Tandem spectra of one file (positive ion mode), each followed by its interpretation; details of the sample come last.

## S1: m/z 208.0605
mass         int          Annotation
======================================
197.012      75
190.048      622
186.970      75
186.065      75
184.971      63
180.040      110
168.985      82
166.030      94
163.059      129
162.055      999          C9H8NO2+ (CH2O2 lost)
161.972      82
150.054      79           C8H8NO2+ (C2H2O2 lost)
145.047      63
144.042      94
126.988      79
125.033      60
109.104      75
106.051      97
-> C10H10NO4+; most likely C10H9NO4 as [M+H]+. No structure assigned. Elutes at 1.5 min.
Ranked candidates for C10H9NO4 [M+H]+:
2-(6-hydroxy-2-oxo-1,3-dihydroindol-3-yl)acetic acid, O=C(O)CC1C(=O)Nc2cc(O)ccc21 (0.08)
2-(7-hydroxy-2-oxo-1,3-dihydroindol-3-yl)acetic acid, O=C(O)CC1C(=O)Nc2c(O)cccc21 (0.07)
2-(5-hydroxy-2-oxo-1,3-dihydroindol-3-yl)acetic acid, O=C(O)CC1C(=O)Nc2ccc(O)cc21 (in silico) (0.05)
something else (0.80)

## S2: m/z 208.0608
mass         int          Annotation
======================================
208.063      123          precursor
197.007      18
190.049      210
184.960      40
182.079      25
181.096      23
165.089      23
163.061      88
162.055      999          C9H8NO2+ (CH2O2 lost)
153.045      16
149.040      18
144.043      37
143.958      16
134.863      16
126.036      16
116.049      16
105.034      55           C7H5O+ (C3H5NO3 lost)
-> C10H10NO4+; most likely C10H9NO4 as [M+H]+. No structure assigned. Elutes at 1.5 min.
Ranked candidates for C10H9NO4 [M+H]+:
2-(6-hydroxy-2-oxo-1,3-dihydroindol-3-yl)acetic acid, O=C(O)CC1C(=O)Nc2cc(O)ccc21 (0.08)
2-(7-hydroxy-2-oxo-1,3-dihydroindol-3-yl)acetic acid, O=C(O)CC1C(=O)Nc2c(O)cccc21 (0.07)
2-(5-hydroxy-2-oxo-1,3-dihydroindol-3-yl)acetic acid, O=C(O)CC1C(=O)Nc2ccc(O)cc21 (in silico) (0.05)
something else (0.80)

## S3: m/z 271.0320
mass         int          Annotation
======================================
271.032      504          precursor
258.082      17
253.111      17
243.134      15
237.025      27
224.023      18
201.014      16
197.083      17
197.012      15
158.007      17
157.014      82
156.011      999
155.982      27
155.952      17
116.030      86
113.096      15
108.044      203
92.049       99           C6H6N+ (piece *c1ccc(N)cc1)
-> sulfamethizole, Cc1nnc(NS(=O)(=O)c2ccc(N)cc2)s1; C9H10N4O2S2, [M+H]+. No standard was run. Class: Benzene and substituted derivatives. Elutes at 2.2 min.
Ranked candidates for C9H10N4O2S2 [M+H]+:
sulfamethizole, Cc1nnc(NS(=O)(=O)c2ccc(N)cc2)s1 (0.92)
something else (0.08)

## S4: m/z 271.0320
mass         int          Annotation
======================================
271.032      433          precursor
177.973      16
158.007      24
157.014      68
156.012      999          C6H6NO2S+ (piece *S(=O)(=O)c1ccc(N)cc1)
120.056      12
116.028      48           C3H6N3S+ (C6H5NO2S lost)
109.047      25
108.045      172          C6H6NO+ (C3H5N3OS2 lost)
92.049       100          C6H6N+ (piece *c1ccc(N)cc1)
-> sulfamethizole, Cc1nnc(NS(=O)(=O)c2ccc(N)cc2)s1; C9H10N4O2S2, [M+H]+. No standard was run. Class: Benzene and substituted derivatives. Elutes at 2.2 min.
Ranked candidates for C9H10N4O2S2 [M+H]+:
sulfamethizole, Cc1nnc(NS(=O)(=O)c2ccc(N)cc2)s1 (0.94)
something else (0.06)

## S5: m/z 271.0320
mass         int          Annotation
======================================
271.032      491          precursor
158.007      14
157.013      64
156.012      999          C6H6NO2S+ (piece *S(=O)(=O)c1ccc(N)cc1)
120.055      15
116.028      33
109.049      16
108.044      132          C6H6NO+ (C3H5N3OS2 lost)
93.053       13
92.050       119          C6H6N+ (piece *c1ccc(N)cc1)
-> sulfamethizole, Cc1nnc(NS(=O)(=O)c2ccc(N)cc2)s1; C9H10N4O2S2, [M+H]+. No standard was run. Class: Benzene and substituted derivatives. Elutes at 2.2 min.
Ranked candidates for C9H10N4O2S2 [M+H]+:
sulfamethizole, Cc1nnc(NS(=O)(=O)c2ccc(N)cc2)s1 (0.94)
something else (0.06)

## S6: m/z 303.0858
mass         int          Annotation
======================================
303.088      869          precursor
281.080      83
256.204      89
221.077      83
193.164      76
179.032      130
177.054      426
177.033      86
163.038      95
157.002      130
153.020      999          C7H5O4+ (C9H10O2 lost)
152.984      76
149.066      121
148.077      83
130.050      83
128.073      121
124.963      73
114.051      89
-> C16H15O6+; most likely C16H14O6 as [M+H]+. No structure assigned. Elutes at 3.9 min.
Ranked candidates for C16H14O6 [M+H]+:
COc1cc(C2CC(=O)c3c(O)cc(O)cc3O2)ccc1O (0.06)
COc1ccc(C=CC(=O)c2c(O)cc(O)cc2O)cc1O (0.05)
homoeriodictyol chalcone, COc1cc(C=CC(=O)c2c(O)cc(O)cc2O)ccc1O (0.05)
something else (0.84)

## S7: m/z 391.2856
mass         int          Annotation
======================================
391.288      79           precursor
389.253      115
389.205      62
373.275      354          C24H37O3+ (H2O lost)
371.258      59
356.264      161
355.266      999          C24H35O2+ (2 H2O lost)
337.255      81           C24H33O+ (3 H2O lost)
319.252      52
227.182      54           C17H23+ (C7H16O4 lost)
227.138      59
207.146      63
171.116      103
161.129      60
159.118      58           C12H15+
145.104      85
133.102      58           C10H13+
95.092       64
-> The ion is C24H39O4+. Class: Steroids and steroid derivatives. Elutes at 3.9 min.

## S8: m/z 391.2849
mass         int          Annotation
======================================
391.283      136          precursor
389.263      131
374.280      114
373.276      337          C24H37O3+ (H2O lost)
372.261      95
371.259      181
356.261      423
355.262      999          C24H35O2+ (2 H2O lost)
353.254      186
337.255      376          C24H33O+ (3 H2O lost)
305.028      97
279.240      109
245.159      117
189.124      131
187.114      122          C13H15O+
161.110      142
147.115      220
87.043       100          C4H7O2+
-> The ion is C24H39O4+. Class: Steroids and steroid derivatives. Elutes at 4.0 min.

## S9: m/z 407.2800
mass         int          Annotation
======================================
390.276      121
389.266      170
371.263      504          C24H35O3+ (2 H2O lost)
354.248      308
353.246      999          C24H33O2+ (3 H2O lost)
335.236      476          C24H31O+ (H8O4 lost)
308.250      198
307.238      313
243.139      339
213.165      413          C16H21+ (C8H18O5 lost)
211.146      128
199.151      189          C15H19+
197.133      182          C15H17+
196.126      117
183.119      159          C14H15+
171.120      161
161.130      131
157.106      133
-> The ion is C24H39O5+. Class: Steroids and steroid derivatives. Elutes at 4.2 min.

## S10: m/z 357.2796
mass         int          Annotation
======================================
357.279      999          precursor
355.291      48
275.203      135          C18H27O2+ (C6H10 lost)
263.199      48
261.179      57
257.221      47
221.157      55           C14H21O2+ (C10H16 lost)
215.173      48
207.140      78           C13H19O2+ (C11H18 lost)
203.182      79           C15H23+ (C9H14O2 lost)
201.167      84           C15H21+ (C9H16O2 lost)
189.123      48
175.150      75           C13H19+ (C11H18O2 lost)
161.132      109          C12H17+ (C12H20O2 lost)
148.117      48
147.119      92           C11H15+
135.118      54           C10H15+
119.083      61
-> The ion is C24H37O2+. May be an in-source fragment. Elutes at 4.4 min.

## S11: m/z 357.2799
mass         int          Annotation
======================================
357.279      999          precursor
339.272      42           C24H35O+ (H2O lost)
275.206      97           C18H27O2+ (C6H10 lost)
257.226      60           C19H29+ (C5H8O2 lost)
247.174      45           C16H23O2+ (C8H14 lost)
215.181      113          C16H23+ (C8H14O2 lost)
207.134      78
195.140      153          C12H19O2+ (C12H18 lost)
189.163      42           C14H21+ (C10H16O2 lost)
187.150      47           C14H19+ (C10H18O2 lost)
181.125      39           C11H17O2+ (C13H20 lost)
181.005      49
175.149      50           C13H19+ (C11H18O2 lost)
161.130      64
147.120      68
135.120      65
133.100      45
121.101      47           C9H13+
-> The ion is C24H37O2+. May be an in-source fragment. Elutes at 4.4 min.

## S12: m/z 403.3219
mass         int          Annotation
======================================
403.322      247          precursor
386.306      118
385.309      999          C26H41O2+ (H2O lost)
367.303      142          C26H39O+ (2 H2O lost)
365.692      59
349.291      105          C26H37+ (3 H2O lost)
291.231      62           C19H31O2+ (C7H12O lost)
258.206      66
253.194      107
239.182      66
229.193      65
199.152      90
189.162      69
173.132      63
159.121      59
147.116      87
133.103      59           C10H13+
119.085      88           C9H11+
-> The ion is C26H43O3+. Elutes at 4.4 min.
Ranked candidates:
Obeticholic acid, CCC1C(O)C2C3CCC(C(C)CCC(=O)O)C3(C)CCC2C2(C)CCC(O)CC12 as [M+H-H2O]+ (0.07)
CC(CCCC(C)(C)O)C1CCC2C(=CC=C3CC(O)CCC3=O)CCCC21C as [M+H]+ (0.05)
something else (0.88)

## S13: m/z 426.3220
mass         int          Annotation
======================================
426.319      100          precursor
411.219      53
410.259      47
391.285      42           C24H39O4+ (H2O + NH3 lost)
374.278      102
373.273      652          C24H37O3+ (2 H2O + NH3 lost)
356.269      294
355.265      999          C24H35O2+ (H9NO3 lost)
337.253      65           C24H33O+ (H11NO4 lost)
254.203      39
239.181      42
225.161      37
213.163      85           C16H21+
199.151      104          C15H19+
189.164      39
185.134      47           C14H17+
147.115      50
145.102      64           C11H13+
-> cholic acid, CC(CCC(=O)O)C1CCC2C3C(O)CC4CC(O)CCC4(C)C3CC(O)C12C or a close isomer (C24H40O5, [M+NH4]+). Class: Steroids and steroid derivatives. Elutes at 4.5 min.
Ranked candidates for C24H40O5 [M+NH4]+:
cholic acid, CC(CCC(=O)O)C1CCC2C3C(O)CC4CC(O)CCC4(C)C3CC(O)C12C (0.44)
Muricholic acid, CC(CCC(=O)O)C1CCC2C3C(O)C(O)C4CC(O)CCC4(C)C3CCC12C (0.10)
CC(CCC(=O)O)C1C(O)CC2C3C(O)CC4CCCCC4(C)C3CC(O)C21C (0.07)
CC(CCC(=O)O)C1CC(O)C2C3CCC4CC(O)CCC4(C)C3C(O)CC12C (0.05)
1,3,12-Trihydroxycholan-24-oic acid, CC(CCC(=O)O)C1CCC2C3CCC4CC(O)CC(O)C4(C)C3CC(O)C12C (0.04)
something else (0.30)

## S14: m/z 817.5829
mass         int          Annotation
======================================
817.584      206          precursor
800.574      40
799.573      64           C48H79O9+ (H2O lost)
391.286      52           C24H39O4+
375.281      25
374.279      153
373.274      600          C24H37O3+
357.270      40
356.267      246
355.264      999          C24H35O2+
337.253      45           C24H33O+
319.243      20
273.186      20
245.155      39
241.195      18
227.180      30
213.165      45           C16H21+
199.149      24
-> The ion is C48H81O10+. Class: Steroids and steroid derivatives. Elutes at 4.5 min.
Ranked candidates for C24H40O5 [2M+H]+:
cholic acid, CC(CCC(=O)O)C1CCC2C3C(O)CC4CC(O)CCC4(C)C3CC(O)C12C (0.30)
something else (0.70)

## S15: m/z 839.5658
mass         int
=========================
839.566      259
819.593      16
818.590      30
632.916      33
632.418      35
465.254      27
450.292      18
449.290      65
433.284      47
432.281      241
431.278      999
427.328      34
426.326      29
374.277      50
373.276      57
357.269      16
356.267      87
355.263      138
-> The ion is C48H80NaO10+. Class: Steroids and steroid derivatives. Elutes at 4.5 min.

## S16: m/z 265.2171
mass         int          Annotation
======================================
265.218      999          precursor
247.207      219          C17H27O+ (H2O lost)
177.165      88           C13H21+ (C4H8O2 lost)
173.135      76
147.116      116          C11H15+ (C6H14O2 lost)
145.105      90
135.121      182
133.103      201          C10H13+ (C7H16O2 lost)
121.100      299          C9H13+ (C8H16O2 lost)
109.102      177          C8H13+ (C9H16O2 lost)
107.086      131          C8H11+ (C9H18O2 lost)
101.062      162          C5H9O2+ (C12H20 lost)
97.101       147          C7H13+ (C10H16O2 lost)
95.086       308          C7H11+ (C10H18O2 lost)
93.070       277          C7H9+ (C10H20O2 lost)
91.056       118          C7H7+ (C10H22O2 lost)
87.044       205          C4H7O2+ (C13H22 lost)
81.070       243          C6H9+ (C11H20O2 lost)
-> The ion is C17H29O2+. Elutes at 4.9 min.

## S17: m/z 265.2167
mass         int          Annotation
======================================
265.217      999          precursor
247.208      178          C17H27O+ (H2O lost)
229.195      106          C17H25+ (2 H2O lost)
147.117      132          C11H15+ (C6H14O2 lost)
135.117      184          C10H15+ (C7H14O2 lost)
133.101      125          C10H13+ (C7H16O2 lost)
131.086      66           C10H11+ (C7H18O2 lost)
123.117      68           C9H15+ (C8H14O2 lost)
121.101      267          C9H13+ (C8H16O2 lost)
119.085      103          C9H11+ (C8H18O2 lost)
109.102      155          C8H13+ (C9H16O2 lost)
107.086      191          C8H11+ (C9H18O2 lost)
95.086       401          C7H11+ (C10H18O2 lost)
93.070       210          C7H9+ (C10H20O2 lost)
91.056       81           C7H7+ (C10H22O2 lost)
87.044       297          C4H7O2+ (C13H22 lost)
81.070       352          C6H9+ (C11H20O2 lost)
79.054       249          C6H7+ (C11H22O2 lost)
-> The ion is C17H29O2+. Class: Fatty Acyls. Elutes at 4.9 min.

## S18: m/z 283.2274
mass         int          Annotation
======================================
266.221      131
265.217      504          C17H29O2+ (H2O lost)
247.207      152          C17H27O+ (2 H2O lost)
147.118      310          C11H15+ (C6H16O3 lost)
135.118      265          C10H15+ (C7H16O3 lost)
133.101      290          C10H13+ (C7H18O3 lost)
121.101      412          C9H13+ (C8H18O3 lost)
119.085      189          C9H11+ (C8H20O3 lost)
109.102      291          C8H13+ (C9H18O3 lost)
107.086      358          C8H11+ (C9H20O3 lost)
105.070      240          C8H9+ (C9H22O3 lost)
101.060      130          C5H9O2+ (C12H22O lost)
95.086       487          C7H11+ (C10H20O3 lost)
93.070       437          C7H9+ (C10H22O3 lost)
91.054       212          C7H7+ (C10H24O3 lost)
87.045       999          C4H7O2+ (C13H24O lost)
81.070       538          C6H9+
79.054       269          C6H7+
-> The ion is C17H31O3+. Elutes at 4.9 min.

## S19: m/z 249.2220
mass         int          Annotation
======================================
249.222      999          precursor
232.216      36
231.212      160          C17H27+ (H2O lost)
175.149      39           C13H19+ (C4H10O lost)
163.149      32           C12H19+ (C5H10O lost)
149.132      161          C11H17+ (C6H12O lost)
147.117      34           C11H15+ (C6H14O lost)
137.133      29           C10H17+ (C7H12O lost)
135.117      179          C10H15+ (C7H14O lost)
123.117      66           C9H15+ (C8H14O lost)
121.101      121          C9H13+ (C8H16O lost)
109.101      203          C8H13+ (C9H16O lost)
107.085      71           C8H11+ (C9H18O lost)
95.086       235          C7H11+ (C10H18O lost)
93.071       66           C7H9+ (C10H20O lost)
83.086       35           C6H11+ (C11H18O lost)
81.070       211          C6H9+ (C11H20O lost)
79.055       29           C6H7+ (C11H22O lost)
-> The ion is C17H29O+. Elutes at 5.1 min.

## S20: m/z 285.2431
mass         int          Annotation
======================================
249.222      130          C17H29O+ (2 H2O lost)
231.211      89           C17H27+ (3 H2O lost)
149.133      335          C11H17+ (C6H16O3 lost)
135.117      497          C10H15+ (C7H18O3 lost)
133.101      90           C10H13+ (C7H20O3 lost)
123.117      206          C9H15+ (C8H18O3 lost)
121.101      404          C9H13+ (C8H20O3 lost)
119.086      82           C9H11+ (C8H22O3 lost)
109.101      577          C8H13+ (C9H20O3 lost)
107.086      280          C8H11+ (C9H22O3 lost)
97.102       82           C7H13+ (C10H20O3 lost)
96.089       77
95.085       999          C7H11+ (C10H22O3 lost)
93.070       338          C7H9+ (C10H24O3 lost)
91.055       110          C7H7+ (C10H26O3 lost)
83.086       190          C6H11+
81.070       780          C6H9+
79.055       214          C6H7+
-> The ion is C17H33O3+. Elutes at 5.1 min.

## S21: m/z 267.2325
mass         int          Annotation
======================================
267.233      999          precursor
249.221      332          C17H29O+ (H2O lost)
231.212      107          C17H27+ (2 H2O lost)
185.152      98
175.149      57
149.133      270          C11H17+ (C6H14O2 lost)
135.117      348          C10H15+ (C7H16O2 lost)
123.117      145          C9H15+ (C8H16O2 lost)
121.102      172          C9H13+ (C8H18O2 lost)
110.104      56
109.101      419          C8H13+ (C9H18O2 lost)
107.086      102          C8H11+ (C9H20O2 lost)
97.101       101          C7H13+ (C10H18O2 lost)
95.086       562          C7H11+ (C10H20O2 lost)
93.070       118          C7H9+ (C10H22O2 lost)
83.086       129          C6H11+ (C11H20O2 lost)
81.070       378          C6H9+ (C11H22O2 lost)
79.055       60           C6H7+ (C11H24O2 lost)
-> The ion is C17H31O2+. Elutes at 5.1 min.

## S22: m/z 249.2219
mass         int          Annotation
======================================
249.222      999          precursor
231.210      147          C17H27+ (H2O lost)
175.150      48           C13H19+ (C4H10O lost)
161.132      27           C12H17+ (C5H12O lost)
149.134      136          C11H17+ (C6H12O lost)
137.132      27           C10H17+ (C7H12O lost)
135.117      164          C10H15+ (C7H14O lost)
133.102      29           C10H13+ (C7H16O lost)
123.117      68           C9H15+ (C8H14O lost)
121.102      84           C9H13+ (C8H16O lost)
119.085      29           C9H11+ (C8H18O lost)
109.101      156          C8H13+ (C9H16O lost)
107.085      65           C8H11+ (C9H18O lost)
95.085       280          C7H11+ (C10H18O lost)
93.070       55           C7H9+ (C10H20O lost)
83.086       26           C6H11+ (C11H18O lost)
81.070       190          C6H9+ (C11H20O lost)
79.054       56           C6H7+ (C11H22O lost)
-> The ion is C17H29O+. Elutes at 5.1 min.

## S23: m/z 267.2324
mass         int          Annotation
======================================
267.232      999          precursor
250.228      58
249.221      358          C17H29O+ (H2O lost)
231.212      147          C17H27+ (2 H2O lost)
185.154      93           C11H21O2+ (C6H10 lost)
175.147      69
149.133      340          C11H17+ (C6H14O2 lost)
135.117      298          C10H15+ (C7H16O2 lost)
123.117      182          C9H15+ (C8H16O2 lost)
121.101      185          C9H13+ (C8H18O2 lost)
109.101      415          C8H13+ (C9H18O2 lost)
107.086      139          C8H11+ (C9H20O2 lost)
97.101       82           C7H13+ (C10H18O2 lost)
95.086       690          C7H11+ (C10H20O2 lost)
93.070       142          C7H9+ (C10H22O2 lost)
83.086       133          C6H11+ (C11H20O2 lost)
81.070       395          C6H9+ (C11H22O2 lost)
79.055       91           C6H7+ (C11H24O2 lost)
-> The ion is C17H31O2+. Elutes at 5.1 min.

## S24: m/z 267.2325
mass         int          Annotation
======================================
267.232      999          precursor
250.227      68
249.221      341          C17H29O+ (H2O lost)
231.210      141          C17H27+ (2 H2O lost)
185.154      127          C11H21O2+ (C6H10 lost)
175.148      63
149.133      275          C11H17+ (C6H14O2 lost)
137.133      64           C10H17+ (C7H14O2 lost)
135.116      370          C10H15+ (C7H16O2 lost)
123.117      178          C9H15+ (C8H16O2 lost)
121.102      131          C9H13+ (C8H18O2 lost)
109.101      350          C8H13+ (C9H18O2 lost)
107.085      62           C8H11+ (C9H20O2 lost)
97.101       79           C7H13+ (C10H18O2 lost)
95.085       489          C7H11+ (C10H20O2 lost)
93.069       108          C7H9+ (C10H22O2 lost)
83.086       112          C6H11+ (C11H20O2 lost)
81.070       335          C6H9+ (C11H22O2 lost)
-> The ion is C17H31O2+. Elutes at 5.1 min.

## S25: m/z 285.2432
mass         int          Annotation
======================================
249.221      147          C17H29O+ (2 H2O lost)
231.211      124          C17H27+ (3 H2O lost)
149.132      397          C11H17+ (C6H16O3 lost)
147.117      119          C11H15+ (C6H18O3 lost)
135.117      564          C10H15+ (C7H18O3 lost)
133.102      117          C10H13+ (C7H20O3 lost)
123.116      251          C9H15+ (C8H18O3 lost)
121.102      463          C9H13+ (C8H20O3 lost)
109.101      637          C8H13+ (C9H20O3 lost)
107.085      274          C8H11+ (C9H22O3 lost)
97.102       106          C7H13+ (C10H20O3 lost)
96.089       103
95.086       999          C7H11+ (C10H22O3 lost)
93.071       407          C7H9+ (C10H24O3 lost)
91.054       111          C7H7+ (C10H26O3 lost)
83.086       222          C6H11+
81.070       803          C6H9+
79.054       262          C6H7+
-> The ion is C17H33O3+. Elutes at 5.1 min.

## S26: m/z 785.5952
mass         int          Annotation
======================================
393.299      39
376.288      48
375.293      124          C24H39O3+
374.974      24
358.282      255
357.280      999          C24H37O2+
339.267      78           C24H35O+
321.258      26
276.201      24
215.177      31
215.148      28
195.133      48
193.126      36
189.167      38
161.136      29
149.131      33
121.101      32
101.878      25
-> The ion is C48H81O8+. Class: Steroids and steroid derivatives. Elutes at 5.2 min.
Ranked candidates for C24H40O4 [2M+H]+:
Deoxycholic acid, CC(CCC(=O)O)C1CCC2C3CCC4CC(O)CCC4(C)C3CC(O)C12C (0.30)
something else (0.70)

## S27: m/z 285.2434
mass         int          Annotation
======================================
268.236      153
267.233      737          C17H31O2+ (H2O lost)
249.222      209          C17H29O+ (2 H2O lost)
231.211      465          C17H27+ (3 H2O lost)
149.133      259          C11H17+ (C6H16O3 lost)
135.117      562          C10H15+ (C7H18O3 lost)
133.102      166          C10H13+ (C7H20O3 lost)
123.117      146          C9H15+ (C8H18O3 lost)
121.101      453          C9H13+ (C8H20O3 lost)
109.101      384          C8H13+ (C9H20O3 lost)
107.086      220          C8H11+ (C9H22O3 lost)
101.061      142          C5H9O2+ (C12H24O lost)
95.086       553          C7H11+ (C10H22O3 lost)
93.070       271          C7H9+ (C10H24O3 lost)
87.044       999          C4H7O2+ (C13H26O lost)
83.086       146          C6H11+
81.070       393          C6H9+
79.055       215          C6H7+
-> The ion is C17H33O3+. Elutes at 5.5 min.
Ranked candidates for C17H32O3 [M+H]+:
heptadeca-6,16-diene-1,2,4-triol, C=CCCCCCCCCC=CCC(O)CC(O)CO (0.21)
something else (0.79)

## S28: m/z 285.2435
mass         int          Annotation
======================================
268.237      165
267.233      764          C17H31O2+ (H2O lost)
249.222      207          C17H29O+ (2 H2O lost)
231.212      327          C17H27+ (3 H2O lost)
149.133      305          C11H17+ (C6H16O3 lost)
135.118      535          C10H15+ (C7H18O3 lost)
133.102      174          C10H13+ (C7H20O3 lost)
123.117      194          C9H15+ (C8H18O3 lost)
121.101      502          C9H13+ (C8H20O3 lost)
119.085      165          C9H11+ (C8H22O3 lost)
109.102      448          C8H13+ (C9H20O3 lost)
107.086      209          C8H11+ (C9H22O3 lost)
95.086       573          C7H11+ (C10H22O3 lost)
93.070       321          C7H9+ (C10H24O3 lost)
87.045       999          C4H7O2+ (C13H26O lost)
83.086       194          C6H11+
81.070       550          C6H9+
79.055       232          C6H7+
-> The ion is C17H33O3+. Elutes at 5.5 min.
Ranked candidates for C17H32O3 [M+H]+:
heptadeca-6,16-diene-1,2,4-triol, C=CCCCCCCCCC=CCC(O)CC(O)CO (0.21)
something else (0.79)

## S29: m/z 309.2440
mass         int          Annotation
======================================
309.242      213          precursor
307.225      310
249.223      187          C17H29O+ (C2H4O2 lost)
231.212      67           C17H27+ (C2H6O3 lost)
149.134      277          C11H17+ (C8H16O3 lost)
135.118      424          C10H15+ (C9H18O3 lost)
133.102      81           C10H13+ (C9H20O3 lost)
123.117      150          C9H15+ (C10H18O3 lost)
121.102      396          C9H13+ (C10H20O3 lost)
109.102      417          C8H13+
107.086      327          C8H11+
97.101       113          C7H13+
95.086       999          C7H11+
93.070       409          C7H9+
91.054       95           C7H7+
83.086       182          C6H11+
81.070       780          C6H9+
79.055       275          C6H7+
-> The ion is C19H33O3+. Elutes at 5.5 min.

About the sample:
Species: Homo sapiens
MS platform: impact
This injection: method: C18 reverse phase, ESI positive, Maxis Impact HD; time: day 0; extract: ethanol-water (9:1); material: feces; clinical group: healthy
Project: Malawi Legume Study
Tags: Stool, metabolomics
Accession: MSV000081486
